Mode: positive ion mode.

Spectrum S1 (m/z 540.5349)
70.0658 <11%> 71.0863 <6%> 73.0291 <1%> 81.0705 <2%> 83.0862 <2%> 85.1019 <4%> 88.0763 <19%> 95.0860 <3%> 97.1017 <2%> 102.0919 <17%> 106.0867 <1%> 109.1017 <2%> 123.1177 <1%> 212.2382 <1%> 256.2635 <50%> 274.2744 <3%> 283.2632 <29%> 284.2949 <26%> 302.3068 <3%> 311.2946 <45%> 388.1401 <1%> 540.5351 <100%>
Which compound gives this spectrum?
Ion formula C34H70NO3+; adduct and structure open. Retention time: 13.5 min.
Assigned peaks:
  540.5351 C34H70NO3+ precursor
  311.2946 C20H39O2+
  302.3068 C18H40NO2+
  284.2949 C18H38NO+
  283.2632 C18H35O2+
  274.2744 C16H36NO2+
  256.2635 C16H34NO+
  102.0919 C5H12NO+
  95.0860 C7H11+
  88.0763 C4H10NO+
  85.1019 C6H13+
  83.0862 C6H11+
  71.0863 C5H11+
  70.0658 C4H8N+

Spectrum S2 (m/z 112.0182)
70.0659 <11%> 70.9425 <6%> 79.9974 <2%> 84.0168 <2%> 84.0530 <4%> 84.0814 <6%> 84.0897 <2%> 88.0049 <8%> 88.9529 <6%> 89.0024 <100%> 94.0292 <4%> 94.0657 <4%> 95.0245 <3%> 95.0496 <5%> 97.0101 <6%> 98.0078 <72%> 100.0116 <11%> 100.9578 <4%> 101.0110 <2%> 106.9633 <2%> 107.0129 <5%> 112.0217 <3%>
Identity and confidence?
Unknown. Retention time: 11.9 min.

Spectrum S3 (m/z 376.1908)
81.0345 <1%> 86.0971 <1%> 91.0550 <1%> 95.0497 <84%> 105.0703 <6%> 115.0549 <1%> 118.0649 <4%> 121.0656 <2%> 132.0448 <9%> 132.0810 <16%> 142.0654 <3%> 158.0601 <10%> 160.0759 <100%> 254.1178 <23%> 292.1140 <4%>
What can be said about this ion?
Formula only (level 4): ion C24H26NO3+; adduct uncertain. Retention time: 12.1 min.
Assigned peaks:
  254.1178 C16H16NO2+
  160.0759 C10H10NO+
  158.0601 C10H8NO+
  132.0810 C9H10N+
  132.0448 C8H6NO+
  118.0649 C8H8N+
  105.0703 C8H9+
  95.0497 C6H7O+

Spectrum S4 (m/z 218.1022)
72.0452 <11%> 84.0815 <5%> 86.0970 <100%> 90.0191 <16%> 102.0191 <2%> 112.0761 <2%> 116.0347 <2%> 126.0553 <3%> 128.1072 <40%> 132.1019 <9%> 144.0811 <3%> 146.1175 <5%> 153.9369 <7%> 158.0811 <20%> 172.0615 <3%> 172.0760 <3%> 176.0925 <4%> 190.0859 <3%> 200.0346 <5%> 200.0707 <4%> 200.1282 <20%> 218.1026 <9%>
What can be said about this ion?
C9H16NO5+; most likely C9H15NO5 as [M+H]+. No structure assigned. Likely class: Carboxylic acids and derivatives. Retention time: 11.9 min.
Assigned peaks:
  218.1026 C9H16NO5+ precursor
  158.0811 C7H12NO3+ (loss of C2H4O2)
  146.1175 C7H16NO2+ (loss of C2O3)
  132.1019 C6H14NO2+ (loss of C3H2O3)
  128.1072 C7H14NO+ (loss of C2H2O4)
  90.0191 C2H4NO3+
  86.0970 C5H12N+
  84.0815 C5H10N+
  72.0452 C3H6NO+

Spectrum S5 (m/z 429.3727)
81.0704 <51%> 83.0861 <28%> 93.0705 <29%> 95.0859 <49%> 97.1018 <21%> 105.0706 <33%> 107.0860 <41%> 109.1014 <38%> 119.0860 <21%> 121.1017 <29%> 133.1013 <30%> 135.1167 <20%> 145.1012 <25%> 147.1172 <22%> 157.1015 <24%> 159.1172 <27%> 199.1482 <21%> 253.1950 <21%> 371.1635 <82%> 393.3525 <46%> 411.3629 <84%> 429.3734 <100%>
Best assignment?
C29H49O2+; most likely C29H48O2 as [M+H]+. No structure assigned. Likely class: Steroids and steroid derivatives. Retention time: 13.3 min.
Ranked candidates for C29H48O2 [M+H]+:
  46% CCC(CCC(C)C1CCC2C3C(=O)C=C4CC(O)CCC4(C)C3CCC12C)C(C)C
  8% Stigmastane-3,6-dione, CCC(CCC(C)C1CCC2C3CC(=O)C4CC(=O)CCC4(C)C3CCC12C)C(C)C
  4% CCC(CCC(C)C1CCC2C3C(C=O)=C4CC(O)CCC4(C)C3CCC12C)C(C)C
  3% CCC(CCC(C)C1CCC2C3C(=O)C(=O)C4CCCCC4(C)C3CCC12C)C(C)C
  39% not listed
Assigned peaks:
  429.3734 C29H49O2+ precursor
  411.3629 C29H47O+ (loss of H2O)
  393.3525 C29H45+ (loss of 2 H2O)
  199.1482 C15H19+
  159.1172 C12H15+
  157.1015 C12H13+
  147.1172 C11H15+
  145.1012 C11H13+
  135.1167 C10H15+
  133.1013 C10H13+
  121.1017 C9H13+
  119.0860 C9H11+
  109.1014 C8H13+
  107.0860 C8H11+
  105.0706 C8H9+
  97.1018 C7H13+
  95.0859 C7H11+
  93.0705 C7H9+
  83.0861 C6H11+
  81.0704 C6H9+

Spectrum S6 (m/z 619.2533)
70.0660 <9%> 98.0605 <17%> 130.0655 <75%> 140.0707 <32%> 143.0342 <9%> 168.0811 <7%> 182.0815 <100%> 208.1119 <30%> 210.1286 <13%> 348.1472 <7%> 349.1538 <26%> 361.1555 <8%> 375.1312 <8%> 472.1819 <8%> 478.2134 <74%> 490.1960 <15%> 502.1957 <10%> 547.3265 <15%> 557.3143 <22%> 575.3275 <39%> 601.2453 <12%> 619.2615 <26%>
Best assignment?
Level 4: C29H31FN10O5 | [M+H]+. Retention time: 11.7 min.
Assigned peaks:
  619.2615 C29H32FN10O5+ precursor
  601.2453 C29H30FN10O4+ (loss of H2O)
  208.1119 C15H14N+
  182.0815 C9H12NO3+
  168.0811 C12H10N+
  143.0342 C6H7O4+
  140.0707 C7H10NO2+
  130.0655 C9H8N+
  98.0605 C5H8NO+
  70.0660 C4H8N+

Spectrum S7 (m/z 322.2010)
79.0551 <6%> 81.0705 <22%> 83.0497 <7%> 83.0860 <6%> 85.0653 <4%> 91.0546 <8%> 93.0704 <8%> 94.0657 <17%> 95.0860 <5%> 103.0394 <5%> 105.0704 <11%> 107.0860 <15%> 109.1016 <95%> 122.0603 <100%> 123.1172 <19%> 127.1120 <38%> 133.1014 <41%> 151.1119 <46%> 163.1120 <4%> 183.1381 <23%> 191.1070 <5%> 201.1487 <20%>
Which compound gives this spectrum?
Ion formula C18H28NO4+; adduct and structure open. Retention time: 12.0 min.
Assigned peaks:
  201.1487 C11H21O3+
  191.1070 C12H15O2+
  183.1381 C11H19O2+
  163.1120 C11H15O+
  151.1119 C10H15O+
  133.1014 C10H13+
  127.1120 C8H15O+
  123.1172 C9H15+
  122.0603 C7H8NO+
  109.1016 C8H13+
  107.0860 C8H11+
  105.0704 C8H9+
  103.0394 C4H7O3+
  95.0860 C7H11+
  94.0657 C6H8N+
  93.0704 C7H9+
  91.0546 C7H7+
  85.0653 C5H9O+
  83.0860 C6H11+
  83.0497 C5H7O+
  81.0705 C6H9+
  79.0551 C6H7+

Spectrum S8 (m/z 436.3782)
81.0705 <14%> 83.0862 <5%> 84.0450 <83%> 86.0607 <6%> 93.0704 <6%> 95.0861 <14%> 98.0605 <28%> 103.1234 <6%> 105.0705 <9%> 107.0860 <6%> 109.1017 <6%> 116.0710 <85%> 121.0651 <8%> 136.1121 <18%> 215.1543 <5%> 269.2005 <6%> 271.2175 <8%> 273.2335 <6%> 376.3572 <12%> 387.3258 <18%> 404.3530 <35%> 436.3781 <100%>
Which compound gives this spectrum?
Ion formula C27H50NO3+; adduct and structure open. Retention time: 13.2 min.
Assigned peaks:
  436.3781 C27H50NO3+ precursor
  404.3530 C26H46NO2+ (loss of CH4O)
  387.3258 C26H43O2+ (loss of CH7NO)
  376.3572 C25H46NO+ (loss of C2H4O2)
  136.1121 C9H14N+
  121.0651 C8H9O+
  116.0710 C5H10NO2+
  109.1017 C8H13+
  107.0860 C8H11+
  105.0705 C8H9+
  98.0605 C5H8NO+
  95.0861 C7H11+
  93.0704 C7H9+
  86.0607 C4H8NO+
  84.0450 C4H6NO+
  83.0862 C6H11+
  81.0705 C6H9+

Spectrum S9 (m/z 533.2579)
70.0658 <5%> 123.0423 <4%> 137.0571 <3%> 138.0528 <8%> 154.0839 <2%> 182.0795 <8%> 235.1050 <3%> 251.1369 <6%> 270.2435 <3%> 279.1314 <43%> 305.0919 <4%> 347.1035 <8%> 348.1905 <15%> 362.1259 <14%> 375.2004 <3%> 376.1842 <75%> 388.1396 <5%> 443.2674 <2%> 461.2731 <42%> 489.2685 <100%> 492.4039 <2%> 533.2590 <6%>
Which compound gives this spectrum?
No confident match or formula. Retention time: 13.6 min.

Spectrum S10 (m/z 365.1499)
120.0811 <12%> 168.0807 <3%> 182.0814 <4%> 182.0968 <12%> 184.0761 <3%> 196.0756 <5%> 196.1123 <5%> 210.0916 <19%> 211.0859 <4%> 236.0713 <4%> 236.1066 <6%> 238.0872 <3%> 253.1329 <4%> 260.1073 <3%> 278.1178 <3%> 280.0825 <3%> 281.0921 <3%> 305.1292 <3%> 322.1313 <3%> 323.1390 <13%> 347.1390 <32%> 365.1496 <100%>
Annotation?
C21H21N2O4+; most likely C21H20N2O4 as [M+H]+. No structure assigned. Retention time: 11.8 min.
Assigned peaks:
  365.1496 C21H21N2O4+ precursor
  347.1390 C21H19N2O3+ (loss of H2O)
  323.1390 C19H19N2O3+ (loss of C2H2O)
  305.1292 C19H17N2O2+ (loss of C2H4O2)
  281.0921 C16H13N2O3+ (loss of C5H8O)
  278.1178 C18H16NO2+ (loss of C3H5NO2)
  260.1073 C18H14NO+
  238.0872 C15H12NO2+
  236.0713 C15H10NO2+
  210.0916 C14H12NO+
  196.1123 C14H14N+
  196.0756 C13H10NO+
  184.0761 C12H10NO+
  182.0968 C13H12N+
  182.0814 C9H12NO3+
  168.0807 C12H10N+
  120.0811 C8H10N+

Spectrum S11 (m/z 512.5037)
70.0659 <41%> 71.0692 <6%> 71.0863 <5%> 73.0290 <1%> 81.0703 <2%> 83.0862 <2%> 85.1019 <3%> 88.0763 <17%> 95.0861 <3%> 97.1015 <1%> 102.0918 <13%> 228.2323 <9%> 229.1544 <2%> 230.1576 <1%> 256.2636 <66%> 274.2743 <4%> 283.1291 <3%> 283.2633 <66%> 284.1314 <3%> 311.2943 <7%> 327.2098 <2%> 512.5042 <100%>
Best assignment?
Ion formula C32H66NO3+; adduct and structure open. Retention time: 13.1 min.
Assigned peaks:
  512.5042 C32H66NO3+ precursor
  311.2943 C20H39O2+
  283.2633 C18H35O2+
  274.2743 C16H36NO2+
  256.2636 C16H34NO+
  228.2323 C14H30NO+
  102.0918 C5H12NO+
  95.0861 C7H11+
  88.0763 C4H10NO+
  85.1019 C6H13+
  71.0863 C5H11+
  70.0659 C4H8N+

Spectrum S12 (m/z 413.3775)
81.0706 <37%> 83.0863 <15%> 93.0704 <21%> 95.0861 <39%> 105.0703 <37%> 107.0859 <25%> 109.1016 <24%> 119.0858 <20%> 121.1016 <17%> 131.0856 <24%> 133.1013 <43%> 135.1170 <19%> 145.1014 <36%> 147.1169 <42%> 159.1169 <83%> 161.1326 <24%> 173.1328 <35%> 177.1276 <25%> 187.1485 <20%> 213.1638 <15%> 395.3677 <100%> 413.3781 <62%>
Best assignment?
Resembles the [M+H-H2O]+ spectrum of 7alpha-Hydroxycholesterol (CC(C)CCCC(C)C1CCC2C3C(O)C=C4CC(O)CCC4(C)C3CCC12C, m/z 385.3465); the precursor differs by +C2H4. 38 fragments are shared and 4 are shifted. That gives C29H49O+. Retention time: 13.8 min.
Assigned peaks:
  413.3781 C29H49O+ precursor
  395.3677 C29H47+ (loss of H2O)
  213.1638 C16H21+
  187.1485 C14H19+
  177.1276 C12H17O+
  173.1328 C13H17+
  161.1326 C12H17+
  159.1169 C12H15+
  147.1169 C11H15+
  145.1014 C11H13+
  135.1170 C10H15+
  133.1013 C10H13+
  131.0856 C10H11+
  121.1016 C9H13+
  119.0858 C9H11+
  109.1016 C8H13+
  107.0859 C8H11+
  105.0703 C8H9+
  95.0861 C7H11+
  93.0704 C7H9+
  83.0863 C6H11+
  81.0706 C6H9+

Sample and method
Instrument: Q Exactive
Run type: blank
Dataset: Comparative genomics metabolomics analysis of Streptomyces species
